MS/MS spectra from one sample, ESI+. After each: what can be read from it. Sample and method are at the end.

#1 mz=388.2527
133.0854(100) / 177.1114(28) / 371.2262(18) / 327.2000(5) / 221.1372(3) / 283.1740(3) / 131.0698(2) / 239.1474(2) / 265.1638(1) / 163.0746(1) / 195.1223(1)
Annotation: Best structure, with high confidence: Octaethylene glycol, OCCOCCOCCOCCOCCOCCOCCOCCO (C16H34O9, [M+NH4]+). (p = 0.92). tR 3.3 min.
Annotated peaks: 133.0854 C6H13O3+ from *CCOCCOCCO | 177.1114 C8H17O4+ from *CCOCCOCCOCCO | 327.2000 C14H31O8+ from *OCCOCCOCCOCCOCCOCCOCCO | 371.2262 C16H35O9+ (NH3 lost)
Ranked candidates for C16H34O9 [M+NH4]+: Octaethylene glycol, OCCOCCOCCOCCOCCOCCOCCOCCO 92% | other 8%

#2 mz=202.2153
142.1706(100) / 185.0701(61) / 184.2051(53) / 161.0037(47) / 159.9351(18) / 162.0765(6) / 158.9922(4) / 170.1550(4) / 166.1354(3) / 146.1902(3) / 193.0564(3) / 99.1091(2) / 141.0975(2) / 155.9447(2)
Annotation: Ion formula C12H28NO+; adduct and structure open. (p = 0.93). tR 11.1 min.
Annotated peaks: 184.2051 C12H26N+ (H2O lost)
Ranked candidates for C12H27NO [M+H]+: 12-aminododecan-1-ol, NCCCCCCCCCCCCO 8% | 1-aminododecan-2-ol, CCCCCCCCCCC(O)CN 4% | other 88%

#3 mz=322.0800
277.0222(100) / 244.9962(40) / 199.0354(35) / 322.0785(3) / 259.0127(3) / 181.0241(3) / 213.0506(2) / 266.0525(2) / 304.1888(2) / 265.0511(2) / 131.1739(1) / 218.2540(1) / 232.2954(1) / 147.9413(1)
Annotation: Formula C15H13F2N3OS ([M+H]+), rings plus double bonds: 10. No structure assigned. tR 2.8 min.
Annotated peaks: 199.0354 C13H5F2+ | 277.0222 C13H7F2N2OS+ (C2H7N lost) | 322.0785 C15H14F2N3OS+ precursor

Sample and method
Species: Mus musculus
MS platform: LTQ Orbitrap Velos
Material: lung
Method: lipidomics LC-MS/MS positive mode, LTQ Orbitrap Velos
Time: 7 days
Study: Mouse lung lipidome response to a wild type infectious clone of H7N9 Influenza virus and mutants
